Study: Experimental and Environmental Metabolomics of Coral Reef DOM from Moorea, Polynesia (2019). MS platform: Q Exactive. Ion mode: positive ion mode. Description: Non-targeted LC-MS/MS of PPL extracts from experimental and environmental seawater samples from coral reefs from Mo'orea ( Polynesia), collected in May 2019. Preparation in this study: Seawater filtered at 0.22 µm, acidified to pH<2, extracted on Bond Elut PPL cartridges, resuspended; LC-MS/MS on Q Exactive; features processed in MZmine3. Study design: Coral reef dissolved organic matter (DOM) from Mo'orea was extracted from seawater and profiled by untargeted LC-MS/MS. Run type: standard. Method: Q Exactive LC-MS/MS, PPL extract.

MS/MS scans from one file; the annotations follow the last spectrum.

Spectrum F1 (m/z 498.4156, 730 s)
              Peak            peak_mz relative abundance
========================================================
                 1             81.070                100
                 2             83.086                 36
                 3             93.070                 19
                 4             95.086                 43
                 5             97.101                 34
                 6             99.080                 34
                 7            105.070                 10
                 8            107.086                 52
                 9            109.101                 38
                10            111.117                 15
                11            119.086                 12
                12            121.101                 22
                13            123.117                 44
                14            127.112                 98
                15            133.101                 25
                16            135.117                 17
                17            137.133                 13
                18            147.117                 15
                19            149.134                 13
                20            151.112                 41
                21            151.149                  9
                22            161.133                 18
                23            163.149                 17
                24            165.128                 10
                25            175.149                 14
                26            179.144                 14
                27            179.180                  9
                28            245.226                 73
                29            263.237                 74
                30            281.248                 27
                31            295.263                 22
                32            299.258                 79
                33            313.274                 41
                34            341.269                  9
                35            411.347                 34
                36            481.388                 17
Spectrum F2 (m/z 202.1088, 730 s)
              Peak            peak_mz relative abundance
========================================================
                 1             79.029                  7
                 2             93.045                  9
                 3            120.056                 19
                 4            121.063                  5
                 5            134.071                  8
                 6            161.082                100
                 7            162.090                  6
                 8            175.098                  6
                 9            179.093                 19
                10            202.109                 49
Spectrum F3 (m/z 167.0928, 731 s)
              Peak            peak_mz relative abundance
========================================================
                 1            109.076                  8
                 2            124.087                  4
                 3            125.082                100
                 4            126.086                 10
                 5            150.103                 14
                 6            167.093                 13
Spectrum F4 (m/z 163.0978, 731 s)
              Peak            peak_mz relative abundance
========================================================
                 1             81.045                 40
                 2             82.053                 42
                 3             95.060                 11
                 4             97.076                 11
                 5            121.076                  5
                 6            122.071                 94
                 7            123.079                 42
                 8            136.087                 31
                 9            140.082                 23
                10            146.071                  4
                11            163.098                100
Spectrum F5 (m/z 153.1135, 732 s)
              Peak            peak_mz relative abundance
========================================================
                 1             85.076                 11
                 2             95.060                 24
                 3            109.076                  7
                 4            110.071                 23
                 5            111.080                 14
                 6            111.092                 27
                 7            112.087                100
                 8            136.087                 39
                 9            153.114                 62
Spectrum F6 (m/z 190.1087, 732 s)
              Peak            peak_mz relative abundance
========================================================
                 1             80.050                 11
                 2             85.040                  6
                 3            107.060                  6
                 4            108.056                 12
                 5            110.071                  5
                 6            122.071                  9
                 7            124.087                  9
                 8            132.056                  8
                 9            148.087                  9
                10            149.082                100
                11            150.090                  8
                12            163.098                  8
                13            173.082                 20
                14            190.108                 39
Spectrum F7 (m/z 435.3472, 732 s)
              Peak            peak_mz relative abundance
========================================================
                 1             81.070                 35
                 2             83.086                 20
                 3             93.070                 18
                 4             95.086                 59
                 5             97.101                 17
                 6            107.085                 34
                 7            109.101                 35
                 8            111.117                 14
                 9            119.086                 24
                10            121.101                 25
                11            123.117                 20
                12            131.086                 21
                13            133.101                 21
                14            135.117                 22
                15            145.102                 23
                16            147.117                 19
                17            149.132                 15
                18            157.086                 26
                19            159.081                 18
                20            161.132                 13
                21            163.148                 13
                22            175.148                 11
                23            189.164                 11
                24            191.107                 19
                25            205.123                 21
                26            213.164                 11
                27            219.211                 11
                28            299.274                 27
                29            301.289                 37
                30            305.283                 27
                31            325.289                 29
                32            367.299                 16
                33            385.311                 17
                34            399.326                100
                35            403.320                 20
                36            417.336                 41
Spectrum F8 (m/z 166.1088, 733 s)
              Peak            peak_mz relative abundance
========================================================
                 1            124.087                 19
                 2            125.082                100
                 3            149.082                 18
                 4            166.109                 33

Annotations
F1 (498.4156): Ion C29H56NO5+, likely [M+NH4]+ of C29H52O5; structure open.
Assigned peaks: 481.388 C29H53O5+ (loss of NH3); 411.347 C25H47O4+ (loss of C4H9NO); 341.269 C20H37O4+; 313.274 C19H37O3+; 299.258 C18H35O3+; 295.263 C19H35O2+; 281.248 C18H33O2+; 263.237 C18H31O+; 245.226 C18H29+; 179.180 C13H23+; 179.144 C12H19O+; 165.128 C11H17O+; 163.149 C12H19+; 161.133 C12H17+; 151.149 C11H19+; 151.112 C10H15O+; 149.134 C11H17+; 147.117 C11H15+; 137.133 C10H17+; 135.117 C10H15+; 133.101 C10H13+; 127.112 C8H15O+; 123.117 C9H15+; 121.101 C9H13+; 119.086 C9H11+; 111.117 C8H15+; 109.101 C8H13+; 107.086 C8H11+; 105.070 C8H9+; 99.080 C6H11O+; 97.101 C7H13+; 95.086 C7H11+; 93.070 C7H9+; 83.086 C6H11+; 81.070 C6H9+
F2 (202.1088): Composition C10H12N5+; not identified further.
Assigned peaks: 202.109 C10H12N5+ (precursor); 175.098 C9H11N4+ (loss of HCN); 161.082 C8H9N4+ (loss of C2H3N); 134.071 C7H8N3+ (loss of C3H4N2); 120.056 C6H6N3+ (loss of C4H6N2); 93.045 C5H5N2+; 79.029 C4H3N2+
F3 (167.0928): Ion C7H11N4O+, likely [M+H]+ of C7H10N4O; structure open. Likely class: Organonitrogen compounds.
Structure candidates for C7H10N4O [M+H]+, most likely first: CC(=O)Nc1nc(C)nc(C)n1 (in silico) 6%; CC(=O)Nc1nnc(C)c(C)n1 (in silico) 5%; N-[6-(methylamino)pyrimidin-4-yl]acetamide, CNc1cc(NC(C)=O)ncn1 4%; not listed 85%
Assigned peaks: 167.093 C7H11N4O+ (precursor); 125.082 C5H9N4+ (loss of C2H2O); 124.087 C6H10N3+ (loss of HNCO); 109.076 C6H9N2+ (loss of CH2N2O)
F4 (163.0978): Composition C8H11N4+; not identified further.
Assigned peaks: 163.098 C8H11N4+ (precursor); 146.071 C8H8N3+ (loss of NH3); 136.087 C7H10N3+ (loss of HCN); 123.079 C6H9N3+•; 122.071 C6H8N3+ (loss of C2H3N); 121.076 C7H9N2+ (loss of CH2N2); 97.076 C5H9N2+ (loss of C3H2N2); 95.060 C5H7N2+ (loss of C3H4N2); 81.045 C4H5N2+ (loss of C4H6N2)
F5 (153.1135): Composition C7H13N4+; not identified further.
Assigned peaks: 153.114 C7H13N4+ (precursor); 136.087 C7H10N3+ (loss of NH3); 112.087 C5H10N3+ (loss of C2H3N); 111.092 C6H11N2+ (loss of CH2N2); 110.071 C5H8N3+ (loss of C2H5N); 109.076 C6H9N2+ (loss of CH4N2); 95.060 C5H7N2+ (loss of C2H6N2); 85.076 C4H9N2+ (loss of C3H4N2)
F6 (190.1087): Composition C9H12N5+; not identified further.
Assigned peaks: 190.108 C9H12N5+ (precursor); 173.082 C9H9N4+ (loss of NH3); 163.098 C8H11N4+ (loss of HCN); 149.082 C7H9N4+ (loss of C2H3N); 148.087 C8H10N3+ (loss of CH2N2); 132.056 C7H6N3+ (loss of C2H6N2); 124.087 C6H10N3+ (loss of C3H2N2); 122.071 C6H8N3+ (loss of C3H4N2); 110.071 C5H8N3+ (loss of C4H4N2); 108.056 C5H6N3+ (loss of C4H6N2); 107.060 C6H7N2+ (loss of C3H5N3); 80.050 C5H6N+
F7 (435.3472): Composition C27H47O4+; not identified further.
Assigned peaks: 417.336 C27H45O3+ (loss of H2O); 403.320 C26H43O3+ (loss of CH4O); 399.326 C27H43O2+ (loss of 2 H2O); 385.311 C26H41O2+ (loss of CH6O2); 367.299 C26H39O+ (loss of CH8O3); 325.289 C24H37+; 305.283 C21H37O+; 301.289 C22H37+; 299.274 C22H35+; 219.211 C16H27+; 213.164 C16H21+; 205.123 C13H17O2+; 191.107 C12H15O2+; 189.164 C14H21+; 175.148 C13H19+; 163.148 C12H19+; 161.132 C12H17+; 159.081 C11H11O+; 157.086 C8H13O3+; 149.132 C11H17+; 147.117 C11H15+; 145.102 C11H13+; 135.117 C10H15+; 133.101 C10H13+; 131.086 C10H11+; 123.117 C9H15+; 121.101 C9H13+; 119.086 C9H11+; 111.117 C8H15+; 109.101 C8H13+; 107.085 C8H11+; 97.101 C7H13+; 95.086 C7H11+; 93.070 C7H9+; 83.086 C6H11+; 81.070 C6H9+
F8 (166.1088): Composition C7H12N5+; not identified further.
Assigned peaks: 166.109 C7H12N5+ (precursor); 149.082 C7H9N4+ (loss of NH3); 125.082 C5H9N4+ (loss of C2H3N); 124.087 C6H10N3+ (loss of CH2N2)
